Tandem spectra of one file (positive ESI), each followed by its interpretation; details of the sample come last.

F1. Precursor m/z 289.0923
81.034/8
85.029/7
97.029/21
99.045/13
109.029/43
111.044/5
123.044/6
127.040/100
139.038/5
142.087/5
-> The ion is C12H17O8+. Estimated probability 1.00. Elutes at 17 s.
Peaks:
139.038: C7H7O3+ (C5H10O5 lost)
127.040: C6H7O3+ (C6H10O5 lost)
123.044: C7H7O2+ (C5H10O6 lost)
111.044: C6H7O2+ (C6H10O6 lost)
109.029: C6H5O2+ (C6H12O6 lost)
99.045: C5H7O2+ (C7H10O6 lost)
97.029: C5H5O2+ (C7H12O6 lost)
85.029: C4H5O2+
81.034: C5H5O+

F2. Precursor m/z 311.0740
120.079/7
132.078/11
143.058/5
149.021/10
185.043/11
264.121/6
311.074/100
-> Likely formula C12H16O8 ([M+Na]+, ion C12H16NaO8+). Estimated probability 0.98. Elutes at 30 s.
Peaks:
311.074: C12H16NaO8+ precursor
185.043: C6H10NaO5+ (C6H6O3 lost)
149.021: C6H6NaO3+ (C6H10O5 lost)
Chance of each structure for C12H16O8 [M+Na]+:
Cc1occc(=O)c1OC1OC(CO)C(O)C(O)C1O: 0.20
Glucosylisomaltol, CC(=O)c1occc1OC1OC(CO)C(O)C(O)C1O: 0.09
not listed: 0.71

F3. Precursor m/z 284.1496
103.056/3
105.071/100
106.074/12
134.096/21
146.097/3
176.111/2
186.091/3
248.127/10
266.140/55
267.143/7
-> Likely formula C14H21NO5 ([M+H]+, ion C14H22NO5+). Estimated probability 0.98. Elutes at 43 s.
Peaks:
266.140: C14H20NO4+ (H2O lost)
134.096: C9H12N+ (C5H10O5 lost)
105.071: C8H9+ (C6H13NO5 lost)
Chance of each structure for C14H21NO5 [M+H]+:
3,4,5,6-tetrahydroxy-2-(2-phenylethylamino)hexanal, O=CC(NCCc1ccccc1)C(O)C(O)C(O)CO: 0.14
OCC1OC(O)(CNCCc2ccccc2)C(O)C1O (in silico): 0.05
OC1COC(O)(CNCCc2ccccc2)C(O)C1O (in silico): 0.05
OCC1(O)OC(CNCCc2ccccc2)C(O)C1O: 0.03
not listed: 0.73

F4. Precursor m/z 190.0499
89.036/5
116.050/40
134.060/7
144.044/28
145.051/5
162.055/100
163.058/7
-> Putatively Kynurenic acid (C10H7NO3, [M+H]+): O=C(O)c1cc(O)c2ccccc2n1. Elutes at 80 s.
Peaks:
162.055: C9H8NO2+ (CO lost)
144.044: C9H6NO+ (CH2O2 lost)
134.060: C8H8NO+ (C2O2 lost)
116.050: C8H6N+ (C2H2O3 lost)

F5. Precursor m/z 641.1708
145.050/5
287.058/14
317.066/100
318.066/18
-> The ion is C28H33O17+. Class: Flavonoids. Estimated probability 0.99. Elutes at 219 s.
Peaks:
317.066: C16H13O7+
145.050: C6H9O4+
Chance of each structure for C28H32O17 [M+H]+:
Isorhamnetin 3-gentiobioside, COc1cc(-c2oc3cc(O)cc(O)c3c(=O)c2OC2OC(COC3OC(CO)C(O)C(O)C3O)C(O)C(O)C2O)ccc1O: 0.07
COc1c(-c2ccc(OC3OC(CO)C(O)C(O)C3O)c(O)c2)oc2cc(OC3OC(CO)C(O)C(O)C3O)cc(O)c2c1=O: 0.04
not listed: 0.89

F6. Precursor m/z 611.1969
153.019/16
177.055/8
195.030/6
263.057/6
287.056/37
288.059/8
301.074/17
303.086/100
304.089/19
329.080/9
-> Formula C28H34O15, ion [M+H]+. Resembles Neohesperidin (COc1ccc(C2CC(=O)c3c(O)cc(OC4OC(CO)C(O)C(O)C4OC4OC(C)C(O)C(O)C4O)cc3O2)cc1O) but not peak for peak; possibly an isomer. The spectrum does not separate it from Hesperidin (COc1ccc(C2CC(=O)c3c(O)cc(OC4OC(COC5OC(C)C(O)C(O)C5O)C(O)C(O)C4O)cc3O2)cc1O). Class: Phenylpropanoids and polyketides > Flavonoids. Elutes at 244 s.
Peaks:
303.086: C16H15O6+
177.055: C10H9O3+
153.019: C7H5O4+

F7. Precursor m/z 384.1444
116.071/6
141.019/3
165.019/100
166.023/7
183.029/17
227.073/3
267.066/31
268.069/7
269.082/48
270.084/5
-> The ion is C21H22NO6+. Estimated probability 0.91. Elutes at 271 s.
Peaks:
269.082: C16H13O4+ (C5H9NO2 lost)
267.066: C16H11O4+ (C5H11NO2 lost)
183.029: C8H7O5+
165.019: C8H5O4+
116.071: C5H10NO2+

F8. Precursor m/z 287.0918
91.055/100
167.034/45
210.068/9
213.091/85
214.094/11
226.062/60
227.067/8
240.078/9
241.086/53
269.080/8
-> Likely formula C16H14O5 ([M+H]+, ion C16H15O5+). Estimated probability 0.97. Elutes at 276 s.
Peaks:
241.086: C15H13O3+ (CH2O2 lost)
226.062: C14H10O3+•
213.091: C14H13O2+ (C2H2O3 lost)
167.034: C8H7O4+ (C8H8O lost)
91.055: C7H7+ (C9H8O5 lost)

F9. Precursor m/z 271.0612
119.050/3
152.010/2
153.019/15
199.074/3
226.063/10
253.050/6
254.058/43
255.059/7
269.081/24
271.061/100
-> The ion is C15H11O5+. Class: Flavonoids. Estimated probability 1.00. Elutes at 294 s.
Peaks:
271.061: C15H11O5+ precursor
254.058: C15H10O4+•
253.050: C15H9O4+ (H2O lost)
226.063: C14H10O3+•
153.019: C7H5O4+ (C8H6O lost)
119.050: C8H7O+ (C7H4O4 lost)

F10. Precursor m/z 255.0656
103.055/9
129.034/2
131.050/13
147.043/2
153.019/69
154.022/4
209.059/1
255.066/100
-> C15H10O4, seen as [M+H]+. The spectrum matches Chrysin, O=c1cc(-c2ccccc2)oc2cc(O)cc(O)c12 (MSI level 2). The spectrum does not separate it from 7,4'-Dihydroxyflavone (O=c1cc(-c2ccc(O)cc2)oc2cc(O)ccc12). Elutes at 342 s.
Peaks:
255.066: C15H11O4+ precursor
153.019: C7H5O4+ (C8H6 lost)
129.034: C9H5O+ (C6H6O3 lost)
103.055: C8H7+ (C7H4O4 lost)

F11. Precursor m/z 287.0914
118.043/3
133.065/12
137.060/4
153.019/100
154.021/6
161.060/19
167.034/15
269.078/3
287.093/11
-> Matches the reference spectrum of isosakuranetin. Formula C16H14O5, ion [M+H]+, structure COc1ccc(C2CC(=O)c3c(O)cc(O)cc3O2)cc1. Belongs to Flavonoids. Elutes at 343 s.
Peaks:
287.093: C16H15O5+ precursor
167.034: C8H7O4+ (C8H8O lost)
161.060: C10H9O2+ (C6H6O3 lost)
153.019: C7H5O4+ (C9H10O lost)
137.060: C8H9O2+ (C8H6O3 lost)
133.065: C9H9O+ (C7H6O4 lost)

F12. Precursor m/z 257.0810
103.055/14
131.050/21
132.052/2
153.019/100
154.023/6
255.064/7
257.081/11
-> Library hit: Pinocembrin; C15H12O4; [M+H]+; O=C1CC(c2ccccc2)Oc2cc(O)cc(O)c21. Class: Phenylpropanoids and polyketides > Flavonoids. Elutes at 344 s.
Peaks:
257.081: C15H13O4+ precursor
153.019: C7H5O4+ (C8H8 lost)
131.050: C9H7O+ (C6H6O3 lost)
103.055: C8H7+ (C7H6O4 lost)

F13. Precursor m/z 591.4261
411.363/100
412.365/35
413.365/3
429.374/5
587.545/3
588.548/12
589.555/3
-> Likely formula C35H58O7 ([M+H]+, ion C35H59O7+). Estimated probability 0.94. Elutes at 510 s.
Peaks:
429.374: C29H49O2+ (C6H10O5 lost)
411.363: C29H47O+ (C6H12O6 lost)
Chance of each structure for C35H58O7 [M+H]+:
CCC(CCC(C)C1CCC2C3C(=O)C=C4CC(OC5OC(CO)C(O)C(O)C5O)CCC4(C)C3CCC12C)C(C)C: 0.47
not listed: 0.53

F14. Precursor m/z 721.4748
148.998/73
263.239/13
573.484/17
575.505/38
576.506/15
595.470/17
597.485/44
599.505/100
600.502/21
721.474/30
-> [M+Na]+ of C39H71O8P: CCC=CCC=CCC=CCCCCCCCC(=O)OC(COC(=O)CCCCCCCCCCCCCCC)COP(=O)(O)OCC, or an isomer much like it. Class: Glycerophospholipids. Estimated probability 0.91. Elutes at 544 s.
Peaks:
721.474: C39H71NaO8P+ precursor
599.505: C37H68NaO4+ (C2H3O4P lost)
597.485: C37H66NaO4+ (C2H5O4P lost)
573.484: C35H66NaO4+ (C4H5O4P lost)
148.998: C2H7NaO4P+
Chance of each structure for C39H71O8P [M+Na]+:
CCC=CCC=CCC=CCCCCCCCC(=O)OC(COC(=O)CCCCCCCCCCCCCCC)COP(=O)(O)OCC: 0.31
CCCC=CCC=CCCCCCCCC(=O)OC(COC(=O)CCCCCCCC=CCCCCCCCC)COP(=O)(O)OCC: 0.04
CCC=CCC=CCC=CCCCCCCCCCC(=O)OC(COC(=O)CCCCCCCCCCCCC)COP(=O)(O)OCC: 0.03
not listed: 0.62

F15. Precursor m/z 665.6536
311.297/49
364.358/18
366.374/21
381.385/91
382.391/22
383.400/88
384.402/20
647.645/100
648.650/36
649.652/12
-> Likely formula C42H84N2O3 ([M+H]+, ion C42H85N2O3+). Estimated probability 0.99. Elutes at 680 s.
Peaks:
647.645: C42H83N2O2+ (H2O lost)
383.400: C24H51N2O+
381.385: C24H49N2O+
366.374: C24H48NO+
364.358: C24H46NO+
311.297: C20H39O2+
Chance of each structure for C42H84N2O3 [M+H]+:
CCCCCCCCCCCCCCCCCC(=O)NCCCCCCNC(=O)CCCCCCCCCCC(O)CCCCCC (in silico): 0.19
not listed: 0.81

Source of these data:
Source given for the study: food metagenome
Instrument: maXis
Extract: ethanol-water (19:1)
Setting: solid material, frozen
Method: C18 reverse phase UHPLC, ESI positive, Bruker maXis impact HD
Material: Honey
Study: GFOP - Food - Beverage - Data set 1
Keywords: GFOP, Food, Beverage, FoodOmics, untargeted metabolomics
